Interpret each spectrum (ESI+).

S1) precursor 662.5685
59.0644, 4% / 234.1486, 2% / 269.2271, 5% = C20H29+
287.2295, 2% / 287.2405, 5% / 339.2895, 5% = C21H39O3+
341.3034, 46% / 361.2772, 6% / 365.3105, 3%
627.5318, 59% / 644.6225, 6% / 645.5480, 20% = C41H73O5+ loss of NH3
645.5868, 6% / 662.5659, 100% = C41H76NO5+ precursor
Identity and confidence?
[M+NH4]+ of DG 18:0_20:4, C41H72O5 (rule-based lipid annotation). Observed at 486 s.

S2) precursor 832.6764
184.0738, 100% = C5H15NO4P+ / 185.0763, 14% / 773.5341, 7%
773.6517, 7% / 774.6547, 82% / 814.6859, 4%
What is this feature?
phosphatidylcholine; PC 39:0; C47H94NO8P; [M+H]+. Observed at 443 s.

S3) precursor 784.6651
184.0719, 2% / 236.2374, 2% / 252.2679, 2%
264.2684, 19% = C18H34N+ / 282.2782, 2% / 574.5880, 2%
586.5902, 13% = C40H76NO+ loss of C6H14O7 / 588.6024, 2% / 604.6010, 47% = C40H78NO2+ loss of C6H12O6
622.6111, 8% = C40H80NO3+ loss of C6H10O5 / 766.6525, 100% = C46H88NO7+ loss of H2O / 784.6608, 54% = C46H90NO8+ precursor
Identity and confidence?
Best formula C46H89NO8 as [M+H]+; not identified further. Observed at 473 s.

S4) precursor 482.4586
89.0603, 2% / 252.2676, 12% = C17H34N+ / 264.2682, 100% = C18H34N+
282.2788, 6% = C18H36NO+ / 282.2895, 4% / 283.1720, 5%
297.1506, 3% / 434.4266, 3% / 446.4409, 10%
447.4225, 3% / 464.4455, 99% / 465.3799, 6%
465.4175, 5% / 465.4469, 2%
Which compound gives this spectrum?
Level 3: C30H59NO3 | [M+H]+ | Cer 18:1;O2/12:0 or isomer. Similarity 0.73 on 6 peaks. Observed at 329 s.

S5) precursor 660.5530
203.1412, 2% / 203.1764, 5% / 259.2524, 2%
265.2513, 2% / 269.2248, 6% / 287.2393, 18%
313.2701, 4% / 337.2741, 3% / 339.2885, 100%
361.2686, 15% / 363.2906, 2% / 625.5180, 35%
643.5251, 39% = C39H72NaO5+ loss of NH3 / 660.5571, 86% = C39H75NNaO5+ precursor
Which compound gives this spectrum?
The ion is C39H75NNaO5+. This ion alone may not settle the call. Observed at 457 s.

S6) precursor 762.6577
184.0732, 4% = C9H12O4+• / 463.3778, 6% = C29H51O4+ / 465.3921, 6% = C29H53O4+
489.3918, 11% / 491.4097, 2% = C31H55O4+ / 495.4402, 7% = C31H59O4+
549.4877, 6% = C35H65O4+ / 551.5063, 4% = C35H67O4+ / 575.5023, 10% = C37H67O4+ loss of C10H21NO2
577.5180, 14% = C37H69O4+ loss of C10H19NO2 / 603.5336, 6% = C39H71O4+ loss of C8H17NO2 / 680.6199, 3% = C42H82NO5+ loss of C5H6O
744.7230, 3% / 762.6588, 100% = C47H88NO6+ precursor
Identity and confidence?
The ion is C47H88NO6+. Class: Glycerolipids. Observed at 566 s.

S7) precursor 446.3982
139.0751, 5% = C8H11O2+ / 140.0783, 2% / 164.1087, 3%
165.0538, 2% / 165.0908, 54% = C10H13O2+ / 175.1070, 2%
204.1161, 2% / 205.1217, 2% / 289.2837, 2%
290.2920, 4% / 308.3014, 7% / 418.3709, 4%
428.3884, 100% = C29H50NO+ loss of H2O / 429.3723, 30% = C29H49O2+ loss of NH3
What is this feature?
Ion formula probably C29H52NO2+. This ion alone may not settle the call. Observed at 300 s.

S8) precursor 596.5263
297.2454, 4% / 299.2579, 17% = C18H35O3+ / 311.2527, 3%
313.2704, 3% / 337.2734, 15% = C21H37O3+ / 339.2897, 6% = C21H39O3+
561.4872, 100% = C36H65O4+ loss of H2O + NH3 / 561.5596, 3% / 578.5668, 2%
578.5922, 2% / 579.4821, 3% / 579.5026, 5% = C36H67O5+ loss of NH3
579.6096, 2% / 596.5255, 28% = C36H70NO5+ precursor
What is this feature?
Ion formula probably C36H70NO5+. Observed at 440 s.

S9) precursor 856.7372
535.4718, 3% = C34H63O4+ / 557.4562, 3% = C36H61O4+ / 559.4660, 9%
561.4856, 6% = C36H65O4+ / 563.5030, 2% = C36H67O4+ / 575.5029, 3% = C37H67O4+
583.4685, 2% / 597.4885, 4% = C39H65O4+ / 599.5007, 11%
601.5182, 23% = C39H69O4+ / 838.7950, 5% / 839.7047, 9%
849.6898, 1% / 856.7360, 100% = C54H98NO6+ precursor
Which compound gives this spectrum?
The ion is C54H98NO6+. Class: Glycerolipids. Observed at 596 s.

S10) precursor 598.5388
299.2594, 21% = C18H35O3+ / 311.2567, 2% / 313.2728, 12% = C19H37O3+
325.2755, 14% = C20H37O3+ / 327.2902, 4% / 339.2909, 19% = C21H39O3+
563.5011, 100% / 581.5157, 9% = C36H69O5+ loss of NH3 / 598.5379, 38% = C36H72NO5+ precursor
Annotation?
[M+NH4]+ of DG 33:1, C36H68O5 (rule-based lipid annotation). Observed at 462 s.

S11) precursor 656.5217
285.2189, 4% / 287.2420, 3% / 309.0466, 12%
311.2574, 3% = C19H35O3+ / 335.2532, 7% / 337.2729, 27% = C21H37O3+
359.2565, 4% / 361.2765, 5% / 579.3529, 3%
591.3691, 16% / 621.4215, 5% / 621.4864, 23% = C41H65O4+ loss of H2O + NH3
639.4971, 19% = C41H67O5+ loss of NH3 / 656.5178, 100%
Which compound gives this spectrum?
Lipid: DG 18:2_20:5 (C41H66O5, [M+NH4]+). Observed at 412 s.

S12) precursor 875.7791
264.2359, 1% / 575.5031, 7% / 576.5056, 14%
577.5139, 6% = C32H69N2O6+ / 578.5210, 14% / 601.5173, 7%
602.5197, 17% / 604.5385, 1% / 858.7580, 3% = C54H100NO6+ loss of NH3
875.7857, 100% = C54H103N2O6+ precursor
What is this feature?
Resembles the [M+NH4]+ spectrum of TG 50:3 (m/z 846.7545); the precursor differs by +CH3N. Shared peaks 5, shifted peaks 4. Likely C54H99NO6, observed as [M+NH4]+. The link is tentative. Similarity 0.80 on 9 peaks. Observed at 834 s.

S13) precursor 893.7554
59.0637, 21% / 60.0836, 10% / 551.5022, 73%
576.3885, 8% / 577.5171, 100% / 578.5244, 6%
591.5388, 11% = C38H71O4+ / 611.4995, 7% = C38H68NaO4+ / 828.6422, 10%
828.6691, 14% / 833.7382, 15% = C54H98NaO4+ loss of C2H4O2 / 833.7645, 21% = C53H101O6+ loss of C3HNa
858.6978, 14% / 876.7053, 8%
Which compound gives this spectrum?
Ion formula probably C56H102NaO6+. Observed at 632 s.

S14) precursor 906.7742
184.0723, 2% / 277.2176, 2% = C18H29O2+ / 467.3778, 1%
491.3726, 7% = C30H51O5+ / 507.4047, 1% = C31H55O5+ / 577.5153, 18%
589.4804, 15% = C37H65O5+ / 615.4946, 25% / 747.6097, 16%
853.7234, 3% / 871.7365, 23% / 888.7665, 1%
889.7197, 1% / 906.7660, 100%
What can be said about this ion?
Tentative: TG 52:3;O2 (C55H100O8, [M+NH4]+). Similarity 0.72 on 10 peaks. Observed at 525 s.

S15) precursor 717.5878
125.0003, 1% / 184.0732, 43% = C5H15NO4P+ / 185.0737, 1%
699.5770, 10% / 717.5877, 100% = C40H82N2O6P+ precursor
Best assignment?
[M+H]+ of SM 35:1;O2, C40H81N2O6P. Observed at 338 s.

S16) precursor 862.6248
264.2685, 18% = C18H34N+ / 282.2775, 2% / 408.2119, 3%
409.2213, 2% / 502.4992, 8% = C34H64NO+ / 520.5071, 68% = C34H66NO2+
538.5211, 9% = C34H68NO3+ / 677.5473, 5% / 679.5276, 3%
682.5569, 5% / 804.5476, 2% / 844.6110, 76%
845.5519, 3% / 862.6162, 100%
Identity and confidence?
C46H88NO13+ fits the precursor and fragments; [M+H]+ of C46H87NO13. Structure not assigned. Observed at 355 s.

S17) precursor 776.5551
294.3151, 3% = C20H40N+ / 307.2997, 4% = C21H39O+ / 354.2789, 1%
385.2732, 77% / 392.2924, 49% / 466.3301, 2%
508.2805, 8% / 635.5389, 28% / 758.5433, 4%
774.0779, 1% / 776.5543, 100% = C45H79NO7P+ precursor
Identity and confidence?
C45H78NO7P, [M+H]+: PE O-40:7 or an isomer (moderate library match). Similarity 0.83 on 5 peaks. Observed at 425 s.

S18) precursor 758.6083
184.0734, 100% = C5H15NO4P+ / 335.3306, 8% = C23H43O+ / 339.2888, 97% = C21H39O3+
420.3237, 59% = C22H47NO4P+ / 462.2970, 8% = C23H45NO6P+ / 617.5804, 37%
756.1509, 8%
What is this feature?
The ion is C43H85NO7P+. Observed at 487 s.

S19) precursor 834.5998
86.0981, 1% / 125.0001, 1% = C2H6O4P+ / 184.0722, 15%
184.9612, 1% / 524.3681, 1% / 550.3273, 1%
831.9311, 3% / 834.5921, 100%
Which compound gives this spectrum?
phosphatidylcholine; PC 40:6; C48H84NO8P; [M+H]+. Observed at 401 s.

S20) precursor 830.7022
184.0727, 5% / 185.0749, 1% / 264.2682, 2% = C18H34N+
282.2793, 2% = C18H36NO+ / 300.2903, 2% = C18H38NO2+ / 632.6252, 6%
649.6348, 1% / 650.6393, 33% = C46H82O+• / 668.6538, 77% = C42H86NO4+ loss of C6H10O5
779.6177, 1% / 812.6862, 14% / 822.7065, 2%
822.7395, 1% / 830.7008, 100% = C48H96NO9+ precursor
What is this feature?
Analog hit: HexCer 42:1;O4 | [M+H]+ | delta -13.9793 | +H2 -O. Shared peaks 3, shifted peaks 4. So [M+H]+ of C48H95NO9. Probably a carbonyl reduced to CH2; the site is not known. The link is tentative. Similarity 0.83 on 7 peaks. Observed at 489 s.

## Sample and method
Sample origin: Homo sapiens
Run details: method: reversed-phase LC-MS, positive mode, QTOF; treatment: peak exercise; material: plasma; clinical group: scleroderma, high risk, normal pulmonary pressures
Dataset: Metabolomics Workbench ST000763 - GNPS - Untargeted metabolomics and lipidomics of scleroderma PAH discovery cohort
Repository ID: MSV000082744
